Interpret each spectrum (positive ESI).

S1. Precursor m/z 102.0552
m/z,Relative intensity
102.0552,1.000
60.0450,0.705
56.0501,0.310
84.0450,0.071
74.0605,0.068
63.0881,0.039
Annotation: The ion is C4H8NO2+. Retention time: 13.4 min.
Annotated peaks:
- 56.0501 = C3H6N+ (loss of CH2O2)
- 60.0450 = C2H6NO+ (loss of C2H2O)
- 74.0605 = C3H8NO+ (loss of CO)
- 84.0450 = C4H6NO+ (loss of H2O)
- 102.0552 = precursor

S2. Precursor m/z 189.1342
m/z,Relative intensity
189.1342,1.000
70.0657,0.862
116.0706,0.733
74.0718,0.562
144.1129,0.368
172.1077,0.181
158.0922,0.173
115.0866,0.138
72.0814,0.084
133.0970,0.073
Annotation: Neutral formula C7H16N4O2 ([M+H]+); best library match Targinine, SMILES CN=C(N)NCCCC(N)C(=O)O. Retention time: 13.4 min.
Annotated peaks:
- 70.0657 = C4H8N+ (loss of C3H9N3O2)
- 72.0814 = C4H10N+ (loss of C3H7N3O2)
- 115.0866 = C5H11N2O+ (loss of C2H6N2O)
- 116.0706 = C5H10NO2+ (loss of C2H7N3)
- 133.0970 = C5H13N2O2+ (loss of C2H4N2)
- 144.1129 = C6H14N3O+ (loss of CH3NO)
- 158.0922 = C6H12N3O2+ (loss of CH5N)
- 172.1077 = C7H14N3O2+ (loss of NH3)
- 189.1342 = precursor

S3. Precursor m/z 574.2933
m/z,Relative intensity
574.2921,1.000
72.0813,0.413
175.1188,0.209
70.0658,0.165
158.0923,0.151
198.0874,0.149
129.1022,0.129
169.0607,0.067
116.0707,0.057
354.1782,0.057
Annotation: Ion C22H40N9O9+, likely [M+H]+ of C22H39N9O9; structure open. Likely class: Polypeptides. Retention time: 11.6 min.
Annotated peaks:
- 70.0658 = C4H8N+
- 72.0813 = C4H10N+
- 116.0707 = C5H10NO2+
- 129.1022 = C6H13N2O+
- 158.0923 = C6H12N3O2+
- 169.0607 = C7H9N2O3+
- 175.1188 = C6H15N4O2+
- 198.0874 = C8H12N3O3+
- 354.1782 = C15H24N5O5+
- 574.2921 = precursor

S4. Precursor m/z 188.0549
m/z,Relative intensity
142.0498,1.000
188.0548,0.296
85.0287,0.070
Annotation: The ion is C7H10NO5+. Retention time: 10.7 min.
Annotated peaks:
- 85.0287 = C4H5O2+ (loss of C3H5NO3)
- 142.0498 = C6H8NO3+ (loss of CH2O2)
- 188.0548 = precursor

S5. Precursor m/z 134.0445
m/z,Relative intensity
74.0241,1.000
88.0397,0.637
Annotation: C4H7NO4, seen as [M+H]+; assigned to Aspartic acid, NC(CC(=O)O)C(=O)O. Retention time: 10.1 min.
Annotated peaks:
- 74.0241 = C2H4NO2+ (loss of C2H4O2)
- 88.0397 = C3H6NO2+ (loss of CH2O2)
Candidates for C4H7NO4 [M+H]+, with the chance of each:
- Aspartic acid, NC(CC(=O)O)C(=O)O (97%)
- other (3%)

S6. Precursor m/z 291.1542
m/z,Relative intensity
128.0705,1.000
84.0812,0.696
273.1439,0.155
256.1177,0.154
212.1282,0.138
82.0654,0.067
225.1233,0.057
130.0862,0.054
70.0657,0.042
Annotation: The ion is C12H23N2O6+. Retention time: 12.5 min.
Annotated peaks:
- 70.0657 = C4H8N+
- 82.0654 = C5H8N+
- 84.0812 = C5H10N+
- 128.0705 = C6H10NO2+ (loss of C6H13NO4)
- 130.0862 = C6H12NO2+ (loss of C6H11NO4)
- 212.1282 = C11H18NO3+ (loss of CH5NO3)
- 225.1233 = C11H17N2O3+ (loss of CH6O3)
- 256.1177 = C12H18NO5+ (loss of H2O + NH3)
- 273.1439 = C12H21N2O5+ (loss of H2O)

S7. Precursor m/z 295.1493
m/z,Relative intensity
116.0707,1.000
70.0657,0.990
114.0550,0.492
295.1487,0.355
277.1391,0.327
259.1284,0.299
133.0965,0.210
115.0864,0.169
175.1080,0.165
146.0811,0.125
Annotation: Ion C11H23N2O7+, likely [M+H]+ of C11H22N2O7; structure open. Retention time: 11.6 min.
Annotated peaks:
- 70.0657 = C4H8N+
- 114.0550 = C5H8NO2+ (loss of C6H15NO5)
- 115.0864 = C5H11N2O+ (loss of C6H12O6)
- 116.0707 = C5H10NO2+ (loss of C6H13NO5)
- 133.0965 = C5H13N2O2+ (loss of C6H10O5)
- 146.0811 = C6H12NO3+ (loss of C5H11NO4)
- 175.1080 = C7H15N2O3+ (loss of C4H8O4)
- 259.1284 = C11H19N2O5+ (loss of 2 H2O)
- 277.1391 = C11H21N2O6+ (loss of H2O)
- 295.1487 = precursor

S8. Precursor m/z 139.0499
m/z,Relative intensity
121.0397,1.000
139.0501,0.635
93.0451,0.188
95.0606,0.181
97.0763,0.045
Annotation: [M+H]+ of Urocanic acid (C6H6N2O2); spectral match. O=C(O)C=Cc1cnc[nH]1. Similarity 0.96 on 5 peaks. Retention time: 10.7 min.
Annotated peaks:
- 93.0451 = C5H5N2+ (loss of CH2O2)
- 95.0606 = C5H7N2+ (loss of CO2)
- 121.0397 = C6H5N2O+ (loss of H2O)
- 139.0501 = precursor

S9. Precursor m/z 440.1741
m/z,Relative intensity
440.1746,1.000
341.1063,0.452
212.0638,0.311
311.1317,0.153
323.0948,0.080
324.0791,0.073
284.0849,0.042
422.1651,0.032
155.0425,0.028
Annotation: Ion C16H27N5NaO8+, likely [M+Na]+ of C16H27N5O8; structure open. Retention time: 10.1 min.
Annotated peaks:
- 155.0425 = C4H8N2NaO3+
- 212.0638 = C6H11N3NaO4+
- 311.1317 = C11H20N4NaO5+ (loss of C5H7NO3)
- 324.0791 = C11H15N3NaO7+ (loss of C5H12N2O)
- 341.1063 = C11H18N4NaO7+ (loss of C5H9NO)
- 422.1651 = C16H25N5NaO7+ (loss of H2O)
- 440.1746 = precursor
Candidates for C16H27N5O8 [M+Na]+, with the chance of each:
- CC(C)C(NC(=O)CNC(=O)C(CC(N)=O)NC(=O)CCC(N)C(=O)O)C(=O)O (in silico) (11%)
- other (89%)

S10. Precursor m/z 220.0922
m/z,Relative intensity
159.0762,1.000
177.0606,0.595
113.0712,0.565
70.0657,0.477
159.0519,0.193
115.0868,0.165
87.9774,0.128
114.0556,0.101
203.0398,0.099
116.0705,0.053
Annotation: Ion C7H14N3O5+, likely [M+H]+ of C7H13N3O5; structure open. Retention time: 10.1 min.
Annotated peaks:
- 70.0657 = C4H8N+ (loss of C3H6N2O5)
- 113.0712 = C5H9N2O+ (loss of C2H5NO4)
- 114.0556 = C5H8NO2+ (loss of C2H6N2O3)
- 115.0868 = C5H11N2O+ (loss of C2H3NO4)
- 116.0705 = C5H10NO2+ (loss of C2H4N2O3)
- 159.0762 = C6H11N2O3+ (loss of CH3NO2)

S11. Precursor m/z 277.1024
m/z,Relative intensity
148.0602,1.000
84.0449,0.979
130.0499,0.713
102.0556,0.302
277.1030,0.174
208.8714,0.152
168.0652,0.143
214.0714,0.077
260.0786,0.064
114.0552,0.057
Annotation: Neutral formula C10H16N2O7 ([M+H]+); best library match .gamma.-Glutamyl-L-glutamic Acid, SMILES NC(CCC(=O)NC(CCC(=O)O)C(=O)O)C(=O)O. A positional isomer or stereoisomer could give the same spectrum. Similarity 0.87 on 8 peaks. Retention time: 11.8 min.
Annotated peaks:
- 84.0449 = C4H6NO+ (loss of C6H11NO6)
- 102.0556 = C4H8NO2+ (loss of C6H9NO5)
- 130.0499 = C5H8NO3+ (loss of C5H9NO4)
- 148.0602 = C5H10NO4+ (loss of C5H7NO3)
- 168.0652 = C8H10NO3+ (loss of C2H7NO4)
- 214.0714 = C9H12NO5+ (loss of CH5NO2)
- 277.1030 = precursor

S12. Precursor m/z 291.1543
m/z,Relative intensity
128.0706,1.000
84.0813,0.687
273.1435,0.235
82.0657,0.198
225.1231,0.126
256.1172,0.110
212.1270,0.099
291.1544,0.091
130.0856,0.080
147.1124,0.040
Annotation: The ion is C12H23N2O6+. Retention time: 12.1 min.
Annotated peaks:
- 82.0657 = C5H8N+
- 84.0813 = C5H10N+
- 128.0706 = C6H10NO2+ (loss of C6H13NO4)
- 130.0856 = C6H12NO2+ (loss of C6H11NO4)
- 147.1124 = C6H15N2O2+ (loss of C6H8O4)
- 225.1231 = C11H17N2O3+ (loss of CH6O3)
- 256.1172 = C12H18NO5+ (loss of H2O + NH3)
- 273.1435 = C12H21N2O5+ (loss of H2O)
- 291.1544 = precursor

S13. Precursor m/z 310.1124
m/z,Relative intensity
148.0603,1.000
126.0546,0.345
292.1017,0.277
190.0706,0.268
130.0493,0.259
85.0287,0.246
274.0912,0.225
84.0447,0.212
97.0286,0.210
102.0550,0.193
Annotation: Ion C11H20NO9+, likely [M+H]+ of C11H19NO9; structure open. Retention time: 11.2 min.
Annotated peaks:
- 84.0447 = C4H6NO+
- 85.0287 = C4H5O2+
- 97.0286 = C5H5O2+
- 102.0550 = C4H8NO2+
- 126.0546 = C6H8NO2+ (loss of C5H12O7)
- 130.0493 = C5H8NO3+ (loss of C6H12O6)
- 148.0603 = C5H10NO4+ (loss of C6H10O5)
- 190.0706 = C7H12NO5+ (loss of C4H8O4)
- 274.0912 = C11H16NO7+ (loss of 2 H2O)
- 292.1017 = C11H18NO8+ (loss of H2O)
Candidates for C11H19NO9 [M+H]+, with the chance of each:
- O=CC(NC(CCC(=O)O)C(=O)O)C(O)C(O)C(O)CO (18%)
- O=C(O)CCC(NC1OC(CO)C(O)C(O)C1O)C(=O)O (10%)
- NC(CCC(=O)OC1OC(CO)C(O)C(O)C1O)C(=O)O (8%)
- O=C(O)CCC(NC1(CO)OC(CO)C(O)C1O)C(=O)O (4%)
- other (60%)

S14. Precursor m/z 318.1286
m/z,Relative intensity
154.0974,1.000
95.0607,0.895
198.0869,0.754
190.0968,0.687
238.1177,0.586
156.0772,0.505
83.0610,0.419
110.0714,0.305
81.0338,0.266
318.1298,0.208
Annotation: Ion C12H20N3O7+, likely [M+H]+ of C12H19N3O7; structure open. Retention time: 10.7 min.
Annotated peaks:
- 81.0338 = C5H5O+
- 83.0610 = C4H7N2+
- 95.0607 = C5H7N2+
- 110.0714 = C5H8N3+
- 154.0974 = C7H12N3O+ (loss of C5H8O6)
- 156.0772 = C6H10N3O2+ (loss of C6H10O5)
- 190.0968 = C10H12N3O+ (loss of C2H8O6)
- 198.0869 = C8H12N3O3+ (loss of C4H8O4)
- 318.1298 = precursor
Candidates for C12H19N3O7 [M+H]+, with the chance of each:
- <small>D</small>-Fructose-<small>L</small>-histidine, O=C(O)C(Cc1cnc[nH]1)NCC(=O)C(O)C(O)C(O)CO (10%)
- N-(1-Deoxy-1-fructosyl)histidine, O=C(O)C(Cc1c[nH]cn1)NCC1(O)OC(CO)C(O)C1O (10%)
- O=C(O)C(Cc1cnc[nH]1)NCC1(O)OCC(O)C(O)C1O (5%)
- other (75%)

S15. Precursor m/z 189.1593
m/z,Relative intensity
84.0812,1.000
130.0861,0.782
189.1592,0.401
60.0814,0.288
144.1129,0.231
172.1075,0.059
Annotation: The ion is C9H21N2O2+. Likely class: Carboxylic acids and derivatives. Retention time: 14.7 min.
Annotated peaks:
- 60.0814 = C3H10N+ (loss of C6H11NO2)
- 84.0812 = C5H10N+ (loss of C4H11NO2)
- 130.0861 = C6H12NO2+ (loss of C3H9N)
- 189.1592 = precursor

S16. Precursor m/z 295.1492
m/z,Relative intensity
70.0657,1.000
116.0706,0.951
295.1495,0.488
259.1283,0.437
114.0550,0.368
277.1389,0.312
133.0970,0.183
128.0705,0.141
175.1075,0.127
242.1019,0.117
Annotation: Ion C11H23N2O7+, likely [M+H]+ of C11H22N2O7; structure open. Retention time: 12.0 min.
Annotated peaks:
- 70.0657 = C4H8N+
- 114.0550 = C5H8NO2+ (loss of C6H15NO5)
- 116.0706 = C5H10NO2+ (loss of C6H13NO5)
- 128.0705 = C6H10NO2+ (loss of C5H13NO5)
- 133.0970 = C5H13N2O2+ (loss of C6H10O5)
- 175.1075 = C7H15N2O3+ (loss of C4H8O4)
- 242.1019 = C11H16NO5+ (loss of 2 H2O + NH3)
- 259.1283 = C11H19N2O5+ (loss of 2 H2O)
- 277.1389 = C11H21N2O6+ (loss of H2O)
- 295.1495 = precursor

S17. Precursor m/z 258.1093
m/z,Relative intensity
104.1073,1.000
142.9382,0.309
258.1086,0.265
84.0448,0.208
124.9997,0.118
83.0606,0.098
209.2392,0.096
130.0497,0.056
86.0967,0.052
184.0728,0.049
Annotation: The ion is C8H21NO6P+. Retention time: 10.6 min.
Annotated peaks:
- 84.0448 = C4H6NO+ (loss of C4H15O5P)
- 86.0967 = C5H12N+ (loss of C3H9O6P)
- 104.1073 = C5H14NO+ (loss of C3H7O5P)
- 124.9997 = C2H6O4P+ (loss of C6H15NO2)
- 130.0497 = C5H8NO3+ (loss of C3H13O3P)
- 184.0728 = C5H15NO4P+ (loss of C3H6O2)
- 258.1086 = precursor

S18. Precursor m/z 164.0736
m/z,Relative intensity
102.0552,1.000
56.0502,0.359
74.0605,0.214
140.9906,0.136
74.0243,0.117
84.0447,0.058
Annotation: [M]+ of S-methylmethionine (C6H14NO2S); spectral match. C[S+](C)CCC(N)C(=O)O No standard was run, so an isomer is possible. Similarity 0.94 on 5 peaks. Retention time: 11.5 min.
Annotated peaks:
- 56.0502 = C3H6N+ (loss of C3H8O2S)
- 74.0243 = C2H4NO2+ (loss of C4H10S)
- 74.0605 = C3H8NO+ (loss of C3H6OS)
- 84.0447 = C4H6NO+ (loss of C2H8OS)
- 102.0552 = C4H8NO2+ (loss of C2H6S)

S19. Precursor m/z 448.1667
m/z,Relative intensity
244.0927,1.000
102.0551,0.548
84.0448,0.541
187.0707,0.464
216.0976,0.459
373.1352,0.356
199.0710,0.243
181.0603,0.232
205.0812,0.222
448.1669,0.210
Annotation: Ion C16H26N5O10+, likely [M+H]+ of C16H25N5O10; structure open. Retention time: 11.8 min.
Annotated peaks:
- 84.0448 = C4H6NO+
- 102.0551 = C4H8NO2+
- 181.0603 = C8H9N2O3+
- 187.0707 = C7H11N2O4+
- 199.0710 = C8H11N2O4+
- 205.0812 = C7H13N2O5+
- 216.0976 = C8H14N3O4+
- 244.0927 = C9H14N3O5+
- 373.1352 = C14H21N4O8+ (loss of C2H5NO2)
- 448.1669 = precursor
Candidates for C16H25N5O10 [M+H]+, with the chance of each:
- NC(=O)CC(N)C(=O)NC(CCC(=O)O)C(=O)NC(CCC(=O)O)C(=O)NCC(=O)O (in silico) (17%)
- other (83%)

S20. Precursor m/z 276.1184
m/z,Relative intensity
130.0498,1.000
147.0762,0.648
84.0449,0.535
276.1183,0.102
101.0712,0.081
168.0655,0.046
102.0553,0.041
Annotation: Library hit: gamma-Glutamylglutamine; C10H17N3O6; [M+H]+; NC(=O)CCC(NC(=O)CCC(N)C(=O)O)C(=O)O. Could also be Glu-Gln (NC(=O)CCC(NC(=O)C(N)CCC(=O)O)C(=O)O). Retention time: 10.9 min.
Annotated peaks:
- 84.0449 = C4H6NO+ (loss of C6H12N2O5)
- 101.0712 = C4H9N2O+ (loss of C6H9NO5)
- 102.0553 = C4H8NO2+ (loss of C6H10N2O4)
- 130.0498 = C5H8NO3+ (loss of C5H10N2O3)
- 147.0762 = C5H11N2O3+ (loss of C5H7NO3)
- 168.0655 = C8H10NO3+ (loss of C2H8N2O3)
- 276.1183 = precursor

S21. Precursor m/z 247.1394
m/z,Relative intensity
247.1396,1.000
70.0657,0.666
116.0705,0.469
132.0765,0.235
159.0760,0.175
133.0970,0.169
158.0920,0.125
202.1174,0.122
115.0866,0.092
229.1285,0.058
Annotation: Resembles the [M+H]+ spectrum of Targinine (CN=C(N)NCCCC(N)C(=O)O, m/z 189.1346); the precursor differs by +C2H2O2. Likely C9H18N4O4, observed as [M+H]+. The formula is firmer than the structure. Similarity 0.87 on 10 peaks. Retention time: 12.0 min.
Annotated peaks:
- 70.0657 = C4H8N+ (loss of C5H11N3O4)
- 115.0866 = C5H11N2O+ (loss of C4H8N2O3)
- 116.0705 = C5H10NO2+ (loss of C4H9N3O2)
- 132.0765 = C4H10N3O2+ (loss of C5H9NO2)
- 133.0970 = C5H13N2O2+ (loss of C4H6N2O2)
- 158.0920 = C6H12N3O2+ (loss of C3H7NO2)
- 247.1396 = precursor

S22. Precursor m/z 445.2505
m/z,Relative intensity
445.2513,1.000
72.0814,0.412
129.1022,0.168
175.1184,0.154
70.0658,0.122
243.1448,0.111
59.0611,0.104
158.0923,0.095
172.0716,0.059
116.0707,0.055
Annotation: Ion C17H33N8O6+, likely [M+H]+ of C17H32N8O6; structure open. Retention time: 10.8 min.
Annotated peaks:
- 59.0611 = C2H7N2+
- 70.0658 = C4H8N+
- 72.0814 = C4H10N+
- 116.0707 = C5H10NO2+
- 129.1022 = C6H13N2O+
- 158.0923 = C6H12N3O2+
- 172.0716 = C6H10N3O3+
- 175.1184 = C6H15N4O2+
- 243.1448 = C10H19N4O3+
- 445.2513 = precursor

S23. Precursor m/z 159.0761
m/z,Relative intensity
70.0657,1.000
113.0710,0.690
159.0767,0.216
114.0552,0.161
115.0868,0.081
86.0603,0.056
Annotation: The ion is C6H11N2O3+. Retention time: 10.6 min.
Annotated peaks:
- 70.0657 = C4H8N+ (loss of C2H3NO3)
- 86.0603 = C4H8NO+ (loss of C2H3NO2)
- 113.0710 = C5H9N2O+ (loss of CH2O2)
- 114.0552 = C5H8NO2+ (loss of CH3NO)
- 115.0868 = C5H11N2O+ (loss of CO2)
- 159.0767 = precursor

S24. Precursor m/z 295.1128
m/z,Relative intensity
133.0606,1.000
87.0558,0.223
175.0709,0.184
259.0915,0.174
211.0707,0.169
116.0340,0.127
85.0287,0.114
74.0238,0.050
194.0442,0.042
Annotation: Ion C10H19N2O8+, likely [M+H]+ of C10H18N2O8; structure open. Retention time: 10.1 min.
Annotated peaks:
- 74.0238 = C2H4NO2+
- 85.0287 = C4H5O2+
- 87.0558 = C3H7N2O+
- 116.0340 = C4H6NO3+ (loss of C6H13NO5)
- 133.0606 = C4H9N2O3+ (loss of C6H10O5)
- 175.0709 = C6H11N2O4+ (loss of C4H8O4)
- 194.0442 = C9H8NO4+ (loss of CH11NO4)
- 211.0707 = C9H11N2O4+ (loss of CH8O4)
- 259.0915 = C10H15N2O6+ (loss of 2 H2O)
Candidates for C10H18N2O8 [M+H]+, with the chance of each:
- NC(=O)CC(NC1OC(CO)C(O)C(O)C1O)C(=O)O (28%)
- NC(CC(=O)NC1OC(CO)C(O)C(O)C1O)C(=O)O (22%)
- NC(=O)CC(NC1(CO)OC(CO)C(O)C1O)C(=O)O (5%)
- other (45%)

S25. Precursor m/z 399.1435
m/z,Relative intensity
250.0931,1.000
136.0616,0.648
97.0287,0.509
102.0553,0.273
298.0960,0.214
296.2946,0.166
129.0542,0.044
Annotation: Neutral formula C15H22N6O5S ([M+H]+); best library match S-adenosyl-L-methionine, SMILES C[S+](CCC(N)C(=O)[O-])CC1OC(n2cnc3c(N)ncnc32)C(O)C1O. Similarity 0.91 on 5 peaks. Retention time: 12.1 min.
Annotated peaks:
- 97.0287 = C5H5O2+
- 102.0553 = C4H8NO2+
- 136.0616 = C5H6N5+ protonated adenine
- 250.0931 = C10H12N5O3+ (loss of C5H11NO2S)
- 298.0960 = C11H16N5O3S+ (loss of C4H7NO2)

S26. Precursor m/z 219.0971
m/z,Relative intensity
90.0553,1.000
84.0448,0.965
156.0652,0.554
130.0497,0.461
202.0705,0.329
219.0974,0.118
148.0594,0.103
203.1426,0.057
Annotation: Level 2: Gamma-Glutamylalanine | C8H14N2O5 | [M+H]+ | C(=O)(CCC(N)C(=O)O)NC(C)C(=O)O Stereochemistry is not determined. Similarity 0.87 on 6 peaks. Retention time: 10.2 min.
Annotated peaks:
- 84.0448 = C4H6NO+ (loss of C4H9NO4)
- 90.0553 = C3H8NO2+ (loss of C5H7NO3)
- 130.0497 = C5H8NO3+ (loss of C3H7NO2)
- 156.0652 = C7H10NO3+ (loss of CH5NO2)
- 202.0705 = C8H12NO5+ (loss of NH3)
- 219.0974 = precursor

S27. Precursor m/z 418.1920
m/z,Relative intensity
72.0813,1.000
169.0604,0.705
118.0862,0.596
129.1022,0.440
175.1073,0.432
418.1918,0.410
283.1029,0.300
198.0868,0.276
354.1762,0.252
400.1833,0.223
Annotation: Ion C16H28N5O8+, likely [M+H]+ of C16H27N5O8; structure open. Retention time: 10.0 min.
Annotated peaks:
- 72.0813 = C4H10N+
- 118.0862 = C5H12NO2+
- 129.1022 = C6H13N2O+
- 169.0604 = C7H9N2O3+
- 175.1073 = C7H15N2O3+
- 198.0868 = C8H12N3O3+
- 283.1029 = C11H15N4O5+ (loss of C5H13NO3)
- 354.1762 = C15H24N5O5+ (loss of CH2O2 + H2O)
- 400.1833 = C16H26N5O7+ (loss of H2O)
- 418.1918 = precursor
Candidates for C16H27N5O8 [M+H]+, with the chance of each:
- CC(C)C(NC(=O)CNC(=O)CNC(=O)CNC(=O)C(N)CCC(=O)O)C(=O)O (in silico) (21%)
- other (79%)

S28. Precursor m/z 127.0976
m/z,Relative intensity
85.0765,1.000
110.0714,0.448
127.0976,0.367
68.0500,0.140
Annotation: Ion C5H11N4+, likely [M+H]+ of C5H10N4; structure open. Retention time: 14.5 min.
Annotated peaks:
- 68.0500 = C4H6N+ (loss of CH5N3)
- 85.0765 = C4H9N2+ (loss of CH2N2)
- 110.0714 = C5H8N3+ (loss of NH3)
- 127.0976 = precursor
Candidates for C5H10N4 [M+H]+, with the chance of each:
- 2-(3-cyanopropyl)guanidine, N#CCCCN=C(N)N (49%)
- 5,6-dihydro-1H-pyridazine-2-carboximidamide, N=C(N)N1C=CCCN1 (4%)
- other (47%)

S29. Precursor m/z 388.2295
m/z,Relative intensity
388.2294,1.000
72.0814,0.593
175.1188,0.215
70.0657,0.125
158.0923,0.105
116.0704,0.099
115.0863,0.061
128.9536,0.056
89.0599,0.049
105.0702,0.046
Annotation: Ion C15H30N7O5+, likely [M+H]+ of C15H29N7O5; structure open. Retention time: 10.2 min.
Annotated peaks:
- 70.0657 = C4H8N+
- 72.0814 = C4H10N+
- 89.0599 = C4H9O2+
- 105.0702 = C8H9+
- 115.0863 = C5H11N2O+
- 116.0704 = C5H10NO2+
- 158.0923 = C6H12N3O2+
- 175.1188 = C6H15N4O2+
- 388.2294 = precursor

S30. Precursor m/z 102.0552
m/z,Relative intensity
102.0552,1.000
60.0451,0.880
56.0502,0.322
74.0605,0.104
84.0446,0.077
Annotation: The ion is C4H8NO2+. Retention time: 13.8 min.
Annotated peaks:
- 56.0502 = C3H6N+ (loss of CH2O2)
- 60.0451 = C2H6NO+ (loss of C2H2O)
- 74.0605 = C3H8NO+ (loss of CO)
- 84.0446 = C4H6NO+ (loss of H2O)
- 102.0552 = precursor

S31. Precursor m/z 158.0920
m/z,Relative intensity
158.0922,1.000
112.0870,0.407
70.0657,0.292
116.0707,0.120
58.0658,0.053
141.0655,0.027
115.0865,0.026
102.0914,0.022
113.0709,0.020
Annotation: The ion is C6H12N3O2+. Possibly formed in the source. Retention time: 14.0 min.
Annotated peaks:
- 58.0658 = C3H8N+ (loss of C3H4N2O2)
- 70.0657 = C4H8N+ (loss of C2H4N2O2)
- 102.0914 = C5H12NO+ (loss of CN2O)
- 112.0870 = C5H10N3+ (loss of CH2O2)
- 113.0709 = C5H9N2O+ (loss of CH3NO)
- 115.0865 = C5H11N2O+ (loss of HNCO)
- 116.0707 = C5H10NO2+ (loss of CH2N2)
- 141.0655 = C6H9N2O2+ (loss of NH3)
- 158.0922 = precursor

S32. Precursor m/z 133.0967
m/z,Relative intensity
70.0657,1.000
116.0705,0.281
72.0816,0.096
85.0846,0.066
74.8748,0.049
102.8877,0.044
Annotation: Ion C5H13N2O2+, likely [M+H]+ of C5H12N2O2; structure open. Likely class: Carboxylic acids and derivatives. Retention time: 14.9 min.
Annotated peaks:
- 70.0657 = C4H8N+ (loss of CH5NO2)
- 72.0816 = C4H10N+ (loss of CH3NO2)
- 116.0705 = C5H10NO2+ (loss of NH3)
Candidates, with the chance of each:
- Ornithine, NCCCC(N)C(=O)O as [M+H]+ (30%)
- Proline, O=C(O)C1CCCN1 as [M+NH4]+ (9%)
- 2-(1-aminoethylamino)propanoic acid, CC(N)NC(C)C(=O)O as [M+H]+ (4%)
- other (57%)

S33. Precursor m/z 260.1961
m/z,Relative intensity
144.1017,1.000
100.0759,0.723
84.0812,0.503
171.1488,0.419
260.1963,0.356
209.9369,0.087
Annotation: Ion C12H26N3O3+, likely [M+H]+ of C12H25N3O3; structure open. Retention time: 15.2 min.
Annotated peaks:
- 84.0812 = C5H10N+ (loss of C7H16N2O3)
- 100.0759 = C5H10NO+ (loss of C7H16N2O2)
- 144.1017 = C7H14NO2+ (loss of C5H12N2O)
- 171.1488 = C9H19N2O+ (loss of C3H7NO2)
- 260.1963 = precursor
Candidates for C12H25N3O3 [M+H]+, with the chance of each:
- CC(=O)NCCCNCCCCNCCC(=O)O (in silico) (22%)
- other (78%)

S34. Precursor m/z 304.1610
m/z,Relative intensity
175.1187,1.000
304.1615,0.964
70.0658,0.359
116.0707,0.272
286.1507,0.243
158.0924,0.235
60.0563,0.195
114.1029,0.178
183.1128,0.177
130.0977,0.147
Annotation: Ion C11H22N5O5+, likely [M+H]+ of C11H21N5O5; structure open. Retention time: 13.0 min.
Annotated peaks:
- 70.0658 = C4H8N+
- 114.1029 = C5H12N3+ (loss of C6H10N2O5)
- 116.0707 = C5H10NO2+ (loss of C6H12N4O3)
- 130.0977 = C5H12N3O+ (loss of C6H10N2O4)
- 158.0924 = C6H12N3O2+ (loss of C5H10N2O3)
- 175.1187 = C6H15N4O2+ (loss of C5H7NO3)
- 183.1128 = C9H15N2O2+ (loss of C2H7N3O3)
- 286.1507 = C11H20N5O4+ (loss of H2O)
- 304.1615 = precursor
Candidates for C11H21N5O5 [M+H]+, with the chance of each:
- gamma-Glutamylarginine, N=C(N)NCCCC(NC(=O)CCC(N)C(=O)O)C(=O)O (45%)
- other (55%)

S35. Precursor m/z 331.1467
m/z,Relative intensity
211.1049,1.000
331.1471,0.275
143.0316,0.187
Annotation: Ion C12H24N2NaO7+, likely [M+Na]+ of C12H24N2O7; structure open. Retention time: 12.6 min.
Annotated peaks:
- 143.0316 = C4H8NaO4+ (loss of C8H16N2O3)
- 211.1049 = C8H16N2NaO3+ (loss of C4H8O4)
- 331.1471 = precursor
Candidates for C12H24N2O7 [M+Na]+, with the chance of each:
- NC(CCCCNC(C=O)C(O)C(O)C(O)CO)C(=O)O (16%)
- NC(CCCCNC1OC(CO)C(O)C(O)C1O)C(=O)O (8%)
- NCCCCC(NC(C=O)C(O)C(O)C(O)CO)C(=O)O (in silico) (5%)
- Glucoselysine, NC(CCCCNC1C(O)OC(CO)C(O)C1O)C(=O)O (3%)
- other (68%)

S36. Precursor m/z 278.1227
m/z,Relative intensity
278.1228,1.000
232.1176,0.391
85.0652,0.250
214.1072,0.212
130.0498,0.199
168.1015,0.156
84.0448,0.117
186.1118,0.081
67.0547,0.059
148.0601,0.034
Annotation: Ion C11H20NO7+, likely [M+H]+ of C11H19NO7; structure open. Likely class: Carboxylic acids and derivatives. Retention time: 10.6 min.
Annotated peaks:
- 67.0547 = C5H7+
- 84.0448 = C4H6NO+ (loss of C7H14O6)
- 85.0652 = C5H9O+ (loss of C6H11NO6)
- 130.0498 = C5H8NO3+ (loss of C6H12O4)
- 148.0601 = C5H10NO4+ (loss of C6H10O3)
- 168.1015 = C9H14NO2+ (loss of C2H6O5)
- 186.1118 = C9H16NO3+ (loss of C2H4O4)
- 214.1072 = C10H16NO4+ (loss of CH2O2 + H2O)
- 232.1176 = C10H18NO5+ (loss of CH2O2)
- 278.1228 = precursor

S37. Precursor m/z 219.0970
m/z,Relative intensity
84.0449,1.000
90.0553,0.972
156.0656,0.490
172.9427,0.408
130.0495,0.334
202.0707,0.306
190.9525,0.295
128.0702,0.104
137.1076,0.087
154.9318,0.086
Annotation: C8H14N2O5, [M+H]+: Gamma-Glutamylalanine or an isomer (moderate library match). CC(NC(=O)CCC(N)C(=O)O)C(=O)O. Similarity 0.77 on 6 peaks. Retention time: 10.7 min.
Annotated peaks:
- 84.0449 = C4H6NO+ (loss of C4H9NO4)
- 90.0553 = C3H8NO2+ (loss of C5H7NO3)
- 128.0702 = C6H10NO2+ (loss of C2H5NO3)
- 130.0495 = C5H8NO3+ (loss of C3H7NO2)
- 156.0656 = C7H10NO3+ (loss of CH5NO2)
- 202.0707 = C8H12NO5+ (loss of NH3)

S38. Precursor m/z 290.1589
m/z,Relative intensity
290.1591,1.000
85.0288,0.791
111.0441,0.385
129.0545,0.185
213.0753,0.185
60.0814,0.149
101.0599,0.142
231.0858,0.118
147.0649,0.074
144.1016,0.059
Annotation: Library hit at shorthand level: CAR 6:1;O2 | C13H23NO6 | [M+H]+. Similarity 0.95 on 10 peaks. Retention time: 10.0 min.
Annotated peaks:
- 60.0814 = C3H10N+
- 85.0288 = C4H5O2+
- 101.0599 = C5H9O2+ (loss of C8H15NO4)
- 111.0441 = C6H7O2+ (loss of C7H17NO4)
- 129.0545 = C6H9O3+ (loss of C7H15NO3)
- 144.1016 = C7H14NO2+ (loss of C6H10O4)
- 213.0753 = C10H13O5+ (loss of C3H11NO)
- 231.0858 = C10H15O6+ (loss of C3H9N)
- 290.1591 = precursor

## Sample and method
Sample origin: Homo sapiens
Acquired on: Q-Exactive HF
Sample metadata: time: after training; treatment: after mindfulness training
Data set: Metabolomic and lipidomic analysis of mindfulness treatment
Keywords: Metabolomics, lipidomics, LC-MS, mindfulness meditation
